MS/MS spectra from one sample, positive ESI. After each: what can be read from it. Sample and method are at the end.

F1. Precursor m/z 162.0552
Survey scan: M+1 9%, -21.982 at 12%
(63.0232, 76) C5H3+ (C4H5NO2 lost)
(65.0389, 42) C5H5+ (C4H3NO2 lost)
(74.0062, 85)
(77.0386, 38) C6H5+ (C3H3NO2 lost)
(79.0545, 85) C6H7+ (C3HNO2 lost)
(89.0388, 930) C7H5+ (C2H3NO2 lost)
(95.0493, 58) C6H7O+ (C3HNO lost)
(106.0654, 65) C7H8N+ (C2O2 lost)
(107.0494, 84) C7H7O+ (C2HNO lost)
(116.0496, 469) C8H6N+ (CH2O2 lost)
(134.0602, 102) C8H8NO+ (CO lost)
(144.0445, 720) C9H6NO+ (H2O lost)
(162.0551, 999) C9H8NO2+ (precursor)
Interpretation: Composition C9H8NO2+; not identified further. Possibly formed in the source. Observed at 154 s. Energy setting: 40.

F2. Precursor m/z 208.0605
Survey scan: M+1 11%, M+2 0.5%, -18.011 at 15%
(89.0389, 67) C7H5+ (C3H5NO4 lost)
(116.0498, 100) C8H6N+ (C2H4O4 lost)
(134.0604, 49) C8H8NO+ (C2H2O3 lost)
(144.0447, 297) C9H6NO+ (CH2O2 + H2O lost)
(148.0395, 55) C8H6NO2+ (C2H4O2 lost)
(162.0552, 999) C9H8NO2+ (CH2O2 lost)
Interpretation: Ion C10H10NO4+, likely [M+H]+ of C10H9NO4; structure open. Observed at 154 s. Energy setting: 40.
Candidates for C10H9NO4 [M+H]+, with the chance of each: 2-(7-hydroxy-2-oxo-1,3-dihydroindol-3-yl)acetic acid, O=C(O)CC1C(=O)Nc2c(O)cccc21 0.14; 2-(6-hydroxy-2-oxo-1,3-dihydroindol-3-yl)acetic acid, O=C(O)CC1C(=O)Nc2cc(O)ccc21 0.05; 2-(5-hydroxy-2-oxo-1,3-dihydroindol-3-yl)acetic acid, O=C(O)CC1C(=O)Nc2ccc(O)cc21 (in silico) 0.03; not listed 0.78

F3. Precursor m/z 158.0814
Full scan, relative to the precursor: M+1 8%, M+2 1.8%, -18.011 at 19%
(56.0498, 236) C3H6N+ (C4H6O3 lost)
(70.0654, 124) C4H8N+ (C3H4O3 lost)
(84.0447, 999) C4H6NO+ (C3H6O2 lost)
(84.0811, 82) C5H10N+ (C2H2O3 lost)
(98.0603, 198) C5H8NO+ (C2H4O2 lost)
(112.0760, 638) C6H10NO+ (CH2O2 lost)
(112.1123, 170)
(140.0710, 47)
(158.0815, 366) C7H12NO3+ (precursor)
Interpretation: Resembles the [M+H]+ spectrum of 1-Methylpiperidine-2-carboxylic acid (CN1CCCCC1C(=O)O, m/z 144.1019); the precursor differs by +O -H2. 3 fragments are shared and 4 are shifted. That gives C7H11NO3 ([M+H]+). Treat the relationship as a lead only. Observed at 156 s. Energy setting: 40.

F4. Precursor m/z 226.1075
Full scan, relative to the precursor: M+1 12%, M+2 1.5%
(55.0545, 999) C4H7+ (C7H9NO4 lost)
(59.0494, 152) C3H7O+ (C8H9NO3 lost)
(83.0494, 57) C5H7O+ (C6H9NO3 lost)
(101.0600, 299) C5H9O2+ (C6H7NO2 lost)
(126.0552, 706) C6H8NO2+ (C5H8O2 lost)
(226.1075, 97) C11H16NO4+ (precursor)
Interpretation: Composition C11H16NO4+; not identified further. Observed at 157 s. Energy setting: 40.

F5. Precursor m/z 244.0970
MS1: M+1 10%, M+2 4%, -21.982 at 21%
(53.0389, 179) C4H5+ (C10H9NO3 lost)
(55.0546, 75) C4H7+ (C10H7NO3 lost)
(70.0655, 132) C4H8N+ (C10H6O3 lost)
(80.0498, 134) C5H6N+ (C9H8O3 lost)
(81.0339, 61) C5H5O+ (C9H9NO2 lost)
(84.0811, 162)
(95.0495, 73) C6H7O+ (C8H7NO2 lost)
(100.0760, 126)
(108.0447, 921) C6H6NO+ (C8H8O2 lost)
(112.0762, 77) C6H10NO+ (C8H4O2 lost)
(122.0603, 223) C7H8NO+ (C7H6O2 lost)
(123.0443, 999) C7H7O2+ (C7H7NO lost)
(126.0552, 441) C6H8NO2+ (C8H6O lost)
(244.0968, 270) C14H14NO3+ (precursor)
Interpretation: Ion C14H14NO3+, likely [M+H]+ of C14H13NO3; structure open. Observed at 159 s. Energy setting: 40.

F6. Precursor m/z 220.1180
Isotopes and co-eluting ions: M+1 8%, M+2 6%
(57.0702, 187) C4H9+ (C5H9NO5 lost)
(59.0495, 95) C3H7O+ (C6H11NO4 lost)
(67.0546, 214) C5H7+ (C4H11NO5 lost)
(69.0702, 72) C5H9+ (C4H9NO5 lost)
(70.0291, 322) C3H4NO+ (C6H14O4 lost)
(72.0447, 223) C3H6NO+ (C6H12O4 lost)
(85.0652, 117) C5H9O+ (C4H9NO4 lost)
(90.0553, 999) C3H8NO2+ (C6H10O3 lost)
(95.0495, 98) C6H7O+ (C3H11NO4 lost)
(98.0240, 145) C4H4NO2+ (C5H14O3 lost)
(116.0345, 83) C4H6NO3+ (C5H12O2 lost)
(124.0760, 159) C7H10NO+ (C2H8O4 lost)
(184.0971, 84) C9H14NO3+ (2 H2O lost)
(202.1075, 84) C9H16NO4+ (H2O lost)
Interpretation: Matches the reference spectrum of pantothenic acid. Formula C9H17NO5, ion [M+H]+, structure CC(C)(CO)C(O)C(=O)NCCC(=O)O. Observed at 161 s. Energy setting: 40.

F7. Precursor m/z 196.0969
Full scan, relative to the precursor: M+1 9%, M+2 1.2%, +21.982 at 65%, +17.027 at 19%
(55.0545, 92) C4H7+ (C6H7NO3 lost)
(59.0494, 101) C3H7O+ (C7H7NO2 lost)
(68.0499, 49) C4H6N+ (C6H8O3 lost)
(96.0447, 999) C5H6NO+ (C5H8O2 lost)
(150.0919, 54) C9H12NO+ (CH2O2 lost)
(196.0969, 188) C10H14NO3+ (precursor)
Interpretation: Composition C10H14NO3+; not identified further. Observed at 161 s. Energy setting: 40.
Candidates for C10H13NO3 [M+H]+, with the chance of each: 5-(4-oxo-1-pyridinyl)pentanoic acid, O=C(O)CCCCn1ccc(=O)cc1 0.18; 5-(2-oxo-1-pyridinyl)pentanoic acid, O=C(O)CCCCn1ccccc1=O 0.04; not listed 0.78

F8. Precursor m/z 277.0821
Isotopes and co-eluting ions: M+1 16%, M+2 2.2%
(70.0654, 172) C4H8N+
(84.0809, 107)
(106.0651, 88) C7H8N+ (C6H5NO5 lost)
(117.0578, 105) C8H7N+•
(118.0656, 83) C8H8N+ (C5H5NO5 lost)
(130.0654, 494) C9H8N+ (C4H5NO5 lost)
(132.0807, 101) C9H10N+ (C4H3NO5 lost)
(146.0605, 112) C9H8NO+ (C4H5NO4 lost)
(157.0765, 128) C10H9N2+ (C3H4O5 lost)
(158.0601, 518) C10H8NO+ (C3H5NO4 lost)
(162.0549, 182) C9H8NO2+ (C4H5NO3 lost)
(185.0709, 275) C11H9N2O+ (C2H4O4 lost)
(231.0764, 999) C12H11N2O3+ (CH2O2 lost)
(277.0822, 92) C13H13N2O5+ (precursor)
Interpretation: Formula only (level 4): C13H12N2O5, [M+H]+. Observed at 162 s. Energy setting: 40.

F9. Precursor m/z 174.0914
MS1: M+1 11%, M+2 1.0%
(53.0390, 54) C4H5+ (C7H7NO lost)
(66.0467, 40)
(81.0338, 149) C5H5O+ (C6H7N lost)
(91.0546, 50) C7H7+ (C4H5NO lost)
(92.0498, 61) C6H6N+ (C5H6O lost)
(93.0577, 182) C6H7N+•
(94.0655, 75) C6H8N+ (C5H4O lost)
(107.0733, 184) C7H9N+•
(130.0654, 48) C9H8N+ (C2H4O lost)
(131.0733, 83) C9H9N+•
(132.0810, 42) C9H10N+ (C2H2O lost)
(144.0810, 252) C10H10N+ (CH2O lost)
(146.0966, 40) C10H12N+ (CO lost)
(174.0916, 999) C11H12NO+ (precursor)
Interpretation: Composition C11H12NO+; not identified further. Observed at 163 s. Energy setting: 40.
Candidates, with the chance of each: C[n+]1cccc(Cc2ccco2)c1 as [M]+ (in silico) 0.06; 5-(furan-2-ylmethyl)-2-methylpyridine, Cc1ccc(Cc2ccco2)cn1 as [M+H]+ 0.04; not listed 0.90

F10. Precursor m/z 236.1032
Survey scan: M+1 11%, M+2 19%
(69.0338, 276) C4H5O+ (C7H9N3O2 lost)
(80.0498, 135) C5H6N+ (C6H8N2O3 lost)
(81.0337, 69) C5H5O+ (C6H9N3O2 lost)
(87.0443, 342) C4H7O2+ (C7H7N3O lost)
(108.0446, 275) C6H6NO+ (C5H8N2O2 lost)
(134.0476, 75)
(149.0585, 260) C7H7N3O+•
(150.0663, 999) C7H8N3O+ (C4H6O2 lost)
(162.0664, 266) C8H8N3O+ (C3H6O2 lost)
(176.0454, 146) C8H6N3O2+ (C3H8O lost)
(190.0983, 93) C10H12N3O+ (CH2O2 lost)
(200.0820, 180) C11H10N3O+ (2 H2O lost)
(218.0925, 615) C11H12N3O2+ (H2O lost)
(236.1031, 360) C11H14N3O3+ (precursor)
Interpretation: Ion C11H14N3O3+, likely [M+H]+ of C11H13N3O3; structure open. Observed at 165 s. Energy setting: 40.
Candidates for C11H13N3O3 [M+H]+, with the chance of each: O=C(O)CCCNc1nc2ccc(O)cc2[nH]1 (in silico) 0.18; not listed 0.82

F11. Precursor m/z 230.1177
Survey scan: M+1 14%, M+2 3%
(55.0545, 44) C4H7+ (C10H9NO2 lost)
(91.0546, 91) C7H7+ (C7H9NO2 lost)
(94.0656, 65) C6H8N+ (C8H8O2 lost)
(117.0574, 52)
(120.0812, 33) C8H10N+ (C6H6O2 lost)
(130.0651, 45) C9H8N+ (C5H8O2 lost)
(137.0601, 34) C8H9O2+ (C6H7N lost)
(144.0811, 112) C10H10N+ (C4H6O2 lost)
(154.0654, 175) C11H8N+ (C3H8O2 lost)
(172.0760, 312) C11H10NO+ (C3H6O lost)
(182.0606, 72) C12H8NO+ (C2H8O lost)
(200.0709, 487) C12H10NO2+ (C2H6 lost)
(215.0944, 773) C13H13NO2+•
(230.1177, 999) C14H16NO2+ (precursor)
Interpretation: Composition C14H16NO2+; not identified further. Observed at 167 s. Energy setting: 40.

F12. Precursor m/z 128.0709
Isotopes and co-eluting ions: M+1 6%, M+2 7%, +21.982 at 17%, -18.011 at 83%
(53.0388, 112) C4H5+ (C2H5NO2 lost)
(54.0341, 98) C3H4N+ (C3H6O2 lost)
(54.0423, 76)
(55.0546, 751) C4H7+ (C2H3NO2 lost)
(56.0498, 151) C3H6N+ (C3H4O2 lost)
(58.0655, 81) C3H8N+ (C3H2O2 lost)
(67.0420, 133)
(72.0811, 68) C4H10N+ (C2O2 lost)
(80.0499, 72) C5H6N+ (CH4O2 lost)
(82.0654, 999) C5H8N+ (CH2O2 lost)
(83.0496, 80) C5H7O+ (CH3NO lost)
(100.0760, 251) C5H10NO+ (CO lost)
(110.0603, 180) C6H8NO+ (H2O lost)
(128.0708, 494) C6H10NO2+ (precursor)
Interpretation: Composition C6H10NO2+; not identified further. Observed at 169 s. Energy setting: 40.

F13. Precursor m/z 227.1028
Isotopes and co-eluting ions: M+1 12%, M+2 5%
(55.0546, 207)
(56.0498, 97) C3H6N+ (C7H9NO4 lost)
(56.0579, 96)
(70.0655, 999) C4H8N+ (C6H7NO4 lost)
(84.0447, 974) C4H6NO+ (C6H9NO3 lost)
(86.0604, 84)
(116.0709, 603) C5H10NO2+ (C5H5NO2 lost)
(126.0552, 100)
(127.0590, 118)
Interpretation: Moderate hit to PyroGlu-Pro, O=C1CCC(C(=O)N2CCCC2C(=O)O)N1; C10H14N2O4 as [M+H]+. The formula is firmer than the structure. Observed at 170 s. Energy setting: 40.

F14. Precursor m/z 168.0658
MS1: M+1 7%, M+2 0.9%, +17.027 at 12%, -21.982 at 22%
(55.0181, 47) C3H3O+ (C5H7NO2 lost)
(55.0546, 75) C4H7+ (C4H3NO3 lost)
(67.0546, 83) C5H7+ (C3H3NO3 lost)
(68.0499, 48) C4H6N+ (C4H4O3 lost)
(69.0702, 999) C5H9+ (C3HNO3 lost)
(70.0654, 183) C4H8N+ (C4H2O3 lost)
(80.0497, 45) C5H6N+ (C3H4O3 lost)
(81.0451, 64)
(94.0659, 44) C6H8N+ (C2H2O3 lost)
(95.0495, 87) C6H7O+ (C2H3NO2 lost)
(95.0608, 81)
(112.0758, 119) C6H10NO+ (C2O2 lost)
(140.0710, 307) C7H10NO2+ (CO lost)
(150.0922, 41)
Interpretation: Composition C8H10NO3+; not identified further. Observed at 171 s. Energy setting: 40.

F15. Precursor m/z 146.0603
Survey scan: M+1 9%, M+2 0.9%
(55.0545, 77)
(65.0389, 74) C5H5+ (C4H3NO lost)
(75.0231, 51)
(77.0388, 48) C6H5+ (C3H3NO lost)
(91.0545, 597) C7H7+ (C2HNO lost)
(95.0494, 293)
(103.0545, 47) C8H7+ (HNCO lost)
(105.0448, 43)
(117.0575, 96) C8H7N+•
(118.0653, 116) C8H8N+ (CO lost)
(119.0493, 77) C8H7O+ (HCN lost)
(128.0496, 555) C9H6N+ (H2O lost)
(129.0449, 85)
(146.0602, 999) C9H8NO+ (precursor)
Interpretation: Composition C9H8NO+; not identified further. Likely class: Isoquinolines and derivatives. Observed at 175 s. Energy setting: 40.

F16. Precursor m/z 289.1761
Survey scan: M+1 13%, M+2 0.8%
(55.0545, 999) C4H7+
(56.0497, 82) C3H6N+
(59.0494, 128) C3H7O+
(83.0494, 98) C5H7O+
(89.0712, 54) C3H9N2O+
(100.0759, 298) C5H10NO+ (C8H15NO4 lost)
(101.0599, 787) C5H9O2+ (C8H16N2O3 lost)
(110.0967, 59) C7H12N+ (C6H13NO5 lost)
(118.0864, 44) C5H12NO2+ (C8H13NO3 lost)
(189.1234, 60) C8H17N2O3+ (C5H8O2 lost)
(289.1755, 89) C13H25N2O5+ (precursor)
Interpretation: Composition C13H25N2O5+; not identified further. Observed at 175 s. Energy setting: 40.

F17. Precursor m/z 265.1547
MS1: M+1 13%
(55.0546, 999) C4H7+
(59.0495, 162) C3H7O+
(81.0451, 94) C4H5N2+ (C10H16O3 lost)
(83.0495, 67) C5H7O+ (C9H14N2O2 lost)
(101.0601, 179) C5H9O2+ (C9H12N2O lost)
(123.0557, 78) C6H7N2O+ (C8H14O2 lost)
(123.0920, 370) C7H11N2+ (C7H10O3 lost)
(147.0918, 60) C9H11N2+ (C5H10O3 lost)
(165.1025, 995) C9H13N2O+ (C5H8O2 lost)
(265.1549, 207) C14H21N2O3+ (precursor)
Interpretation: Composition C14H21N2O3+; not identified further. Observed at 178 s. Energy setting: 40.

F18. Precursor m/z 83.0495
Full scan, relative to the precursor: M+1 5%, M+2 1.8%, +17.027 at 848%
(53.0390, 115) C4H5+ (CH2O lost)
(55.0182, 72) C3H3O+ (C2H4 lost)
(55.0545, 999) C4H7+ (CO lost)
(56.0500, 45)
(83.0495, 977) C5H7O+ (precursor)
Interpretation: Composition C5H7O+; not identified further. Observed at 179 s. Energy setting: 40.

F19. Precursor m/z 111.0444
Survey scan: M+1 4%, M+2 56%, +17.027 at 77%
(53.0390, 99) C4H5+ (C2H2O2 lost)
(55.0181, 171) C3H3O+ (C3H4O lost)
(55.0545, 999) C4H7+ (C2O2 lost)
(65.0389, 81) C5H5+ (CH2O2 lost)
(83.0494, 490) C5H7O+ (CO lost)
(111.0444, 107) C6H7O2+ (precursor)
Interpretation: Ion C6H7O2+, likely [M+H]+ of C6H6O2; structure open. Observed at 180 s. Energy setting: 40.
Candidates for C6H6O2 [M+H]+, with the chance of each: 2-Furanacetaldehyde, O=CCc1ccco1 0.39; Hydroquinone, Oc1ccc(O)cc1 0.05; Resorcinol, Oc1cccc(O)c1 0.04; 2-(furan-3-yl)acetaldehyde, O=CCc1ccoc1 0.03; not listed 0.49

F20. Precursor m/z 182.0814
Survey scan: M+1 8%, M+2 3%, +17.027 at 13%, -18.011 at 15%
(55.0181, 273) C3H3O+ (C6H9NO2 lost)
(55.0545, 361) C4H7+ (C5H5NO3 lost)
(67.0544, 270) C5H7+ (C4H5NO3 lost)
(82.0654, 231) C5H8N+ (C4H4O3 lost)
(91.0544, 429) C7H7+ (C2H5NO3 lost)
(93.0575, 350) C6H7N+•
(94.0653, 873) C6H8N+ (C3H4O3 lost)
(98.0603, 244) C5H8NO+ (C4H4O2 lost)
(108.0807, 389) C7H10N+ (C2H2O3 lost)
(122.0600, 948) C7H8NO+ (C2H4O2 lost)
(136.0758, 999) C8H10NO+ (CH2O2 lost)
(154.0865, 284) C8H12NO2+ (CO lost)
(164.0705, 844) C9H10NO2+ (H2O lost)
(182.0806, 459) C9H12NO3+ (precursor)
Interpretation: Composition C9H12NO3+; not identified further. Observed at 182 s. Energy setting: 40.

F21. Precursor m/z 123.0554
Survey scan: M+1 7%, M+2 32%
(51.0232, 71)
(53.0389, 247) C4H5+ (C2H2N2O lost)
(67.0545, 65)
(77.0387, 48)
(78.0341, 84) C5H4N+ (CH3NO lost)
(80.0497, 999) C5H6N+ (HNCO lost)
(95.0493, 130)
(96.0446, 310) C5H6NO+ (HCN lost)
(123.0554, 739) C6H7N2O+ (precursor)
Interpretation: Putatively Nicotinamide (C6H6N2O, [M+H]+): NC(=O)c1cccnc1. Observed at 184 s. Energy setting: 40.

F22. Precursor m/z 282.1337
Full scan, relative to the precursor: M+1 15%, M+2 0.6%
(55.0545, 427) C4H7+
(56.0498, 310) C3H6N+
(59.0494, 59) C3H7O+
(83.0494, 61) C5H7O+ (C9H13NO4 lost)
(91.0545, 241) C7H7+ (C7H13NO5 lost)
(93.0701, 90) C7H9+ (C7H11NO5 lost)
(95.0494, 156) C6H7O+ (C8H13NO4 lost)
(100.0759, 282) C5H10NO+ (C9H10O4 lost)
(101.0599, 930) C5H9O2+ (C9H11NO3 lost)
(118.0864, 999) C5H12NO2+ (C9H8O3 lost)
(119.0492, 85) C8H7O+ (C6H13NO4 lost)
(123.0442, 374) C7H7O2+ (C7H13NO3 lost)
(137.0599, 208) C8H9O2+ (C6H11NO3 lost)
(165.0547, 994) C9H9O3+ (C5H11NO2 lost)
Interpretation: Ion formula probably C14H20NO5+. Observed at 186 s. Energy setting: 40.

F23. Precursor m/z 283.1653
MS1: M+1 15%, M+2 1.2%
(55.0545, 695) C4H7+
(59.0494, 99) C3H7O+
(83.0606, 999) C4H7N2+
(101.0599, 172) C5H9O2+ (C9H14N2O2 lost)
(183.1129, 128) C9H15N2O2+ (C5H8O2 lost)
(283.1652, 58) C14H23N2O4+ (precursor)
Interpretation: Formula only (level 4): C14H22N2O4, [M+H]+. Observed at 186 s. Energy setting: 40.

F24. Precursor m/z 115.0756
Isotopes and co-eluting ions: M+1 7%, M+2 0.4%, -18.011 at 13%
(55.0546, 261) C4H7+ (C2H4O2 lost)
(69.0702, 999) C5H9+ (CH2O2 lost)
(73.0651, 216) C4H9O+ (C2H2O lost)
Interpretation: Ion C6H11O2+, likely [M+H]+ of C6H10O2; structure open. Observed at 188 s. Energy setting: 40.

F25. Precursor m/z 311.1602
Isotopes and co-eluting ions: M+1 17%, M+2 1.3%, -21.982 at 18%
(55.0545, 999) C4H7+
(59.0494, 130) C3H7O+
(69.0452, 55) C3H5N2+
(83.0495, 69) C5H7O+
(93.0451, 259) C5H5N2+
(101.0600, 396) C5H9O2+
(111.0556, 954) C5H7N2O+
(211.1078, 260) C10H15N2O3+ (C5H8O2 lost)
(311.1593, 42) C15H23N2O5+ (precursor)
Interpretation: C15H23N2O5+ fits the precursor and fragments; [M+H]+ of C15H22N2O5. Structure not assigned. Observed at 188 s. Energy setting: 40.

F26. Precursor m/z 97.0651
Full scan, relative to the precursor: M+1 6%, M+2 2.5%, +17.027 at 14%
(51.0233, 137) C4H3+ (C2H6O lost)
(53.0389, 129) C4H5+ (C2H4O lost)
(55.0182, 310) C3H3O+ (C3H6 lost)
(55.0544, 350) C4H7+ (C2H2O lost)
(55.9347, 79)
(67.0546, 160) C5H7+ (CH2O lost)
(69.0339, 183) C4H5O+ (C2H4 lost)
(69.0703, 616) C5H9+ (CO lost)
(77.0389, 87)
(79.0547, 327) C6H7+ (H2O lost)
(93.8703, 67)
(95.0493, 213)
(97.0651, 999) C6H9O+ (precursor)
Interpretation: Composition C6H9O+; not identified further. Observed at 190 s. Energy setting: 40.
Candidates, with the chance of each: 2-cyclohexen-1-one, O=C1C=CCCC1 as [M+H]+ 0.07; 5-hexenoic acid, C=CCCCC(=O)O as [M+H-H2O]+ 0.03; not listed 0.90

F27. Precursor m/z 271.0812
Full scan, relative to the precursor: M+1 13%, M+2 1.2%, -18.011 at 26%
(55.0181, 746) C3H3O+
(67.0545, 489) C5H7+
(79.0545, 374) C6H7+ (C6H8O7 lost)
(83.0494, 269) C5H7O+ (C7H8O6 lost)
(91.0542, 340) C7H7+ (C5H8O7 lost)
(95.0496, 586) C6H7O+ (C6H8O6 lost)
(101.0235, 444) C4H5O3+ (C8H10O4 lost)
(123.0444, 409) C7H7O2+ (C5H8O5 lost)
(127.0391, 535) C6H7O3+ (C6H8O4 lost)
(151.0392, 469) C8H7O3+ (C4H8O4 lost)
(153.0548, 358) C8H9O3+ (C4H6O4 lost)
(165.0547, 999) C9H9O3+ (C3H6O4 lost)
(179.0704, 571) C10H11O3+ (C2H4O4 lost)
(183.0651, 312) C9H11O4+ (C3H4O3 lost)
Interpretation: Formula only (level 4): C12H14O7, [M+H]+. Observed at 192 s. Energy setting: 40.

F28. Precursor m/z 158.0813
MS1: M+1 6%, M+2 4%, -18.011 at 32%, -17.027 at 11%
(55.0545, 97) C4H7+ (C3H5NO3 lost)
(56.0499, 74) C3H6N+ (C4H6O3 lost)
(67.0545, 103) C5H7+ (C2H5NO3 lost)
(69.0339, 301) C4H5O+ (C3H7NO2 lost)
(70.0654, 95) C4H8N+ (C3H4O3 lost)
(82.0656, 53) C5H8N+ (C2H4O3 lost)
(83.0493, 61) C5H7O+ (C2H5NO2 lost)
(84.0447, 51) C4H6NO+ (C3H6O2 lost)
(84.0811, 294) C5H10N+ (C2H2O3 lost)
(94.0657, 46) C6H8N+ (CH2O2 + H2O lost)
(98.0604, 51) C5H8NO+ (C2H4O2 lost)
(112.0760, 999) C6H10NO+ (CH2O2 lost)
(112.1123, 128)
(158.0817, 50) C7H12NO3+ (precursor)
Interpretation: Ion C7H12NO3+, likely [M+H]+ of C7H11NO3; structure open. Observed at 193 s. Energy setting: 40.
Candidates for C7H11NO3 [M+H]+, with the chance of each: N-acetylproline, CC(=O)N1CCCC1C(=O)O 0.15; 1-(2-oxoethyl)pyrrolidine-2-carboxylic acid, O=CCN1CCCC1C(=O)O 0.07; not listed 0.78

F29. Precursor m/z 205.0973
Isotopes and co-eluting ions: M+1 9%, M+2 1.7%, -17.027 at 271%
(91.0545, 273) C7H7+ (C4H6N2O2 lost)
(115.0545, 202) C9H7+ (C2H6N2O2 lost)
(117.0574, 122) C8H7N+•
(117.0694, 55) C9H9+ (C2H4N2O2 lost)
(118.0654, 999) C8H8N+ (C3H5NO2 lost)
(130.0651, 71) C9H8N+ indolylmethyl (quinolinium)
(132.0809, 162) C9H10N+ (C2H3NO2 lost)
(142.0655, 87) C10H8N+ (CH5NO2 lost)
(143.0733, 170) C10H9N+•
(144.0810, 231) C10H10N+ (CH3NO2 lost)
(146.0603, 954) C9H8NO+ (C2H5NO lost)
(159.0919, 82) C10H11N2+ tryptophan immonium
(170.0599, 54) C11H8NO+ (H2O + NH3 lost)
(188.0708, 503) C11H10NO2+ (NH3 lost)
Interpretation: Neutral formula C11H12N2O2 ([M+H]+); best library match Tryptophan, SMILES NC(Cc1c[nH]c2ccccc12)C(=O)O. Observed at 194 s. Energy setting: 40.

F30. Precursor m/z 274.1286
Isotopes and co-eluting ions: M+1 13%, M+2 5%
(55.0546, 999) C4H7+
(56.0498, 105) C3H6N+
(59.0495, 116) C3H7O+
(82.0654, 78) C5H8N+ (C7H12O6 lost)
(83.0495, 85) C5H7O+ (C7H13NO5 lost)
(84.0448, 82) C4H6NO+ (C8H14O5 lost)
(84.0810, 126) C5H10N+ (C7H10O6 lost)
(86.0605, 109) C4H8NO+ (C8H12O5 lost)
(96.0447, 189) C5H6NO+ (C7H14O5 lost)
(101.0600, 360) C5H9O2+ (C7H11NO4 lost)
(110.0602, 97) C6H8NO+ (C6H12O5 lost)
(114.0553, 123) C5H8NO2+ (C7H12O4 lost)
(156.1015, 84) C8H14NO2+ (C4H6O4 lost)
(196.0974, 100) C10H14NO3+ (C2H6O3 lost)
Interpretation: Ion formula probably C12H20NO6+. Observed at 195 s. Energy setting: 40.

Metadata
Organism or sample type: Homo sapiens
Instrument: Thermo Fusion Tribrid Orbitrap
Extract: 80% methanol with 0.1% formic acid
Material: feces
This injection: treatment: defined diet; chromatography: Reversed phase; BEH C18 column (2.1 × 100 mm, 1.7 µm particle size; )
Dataset: Global profiling for human feces
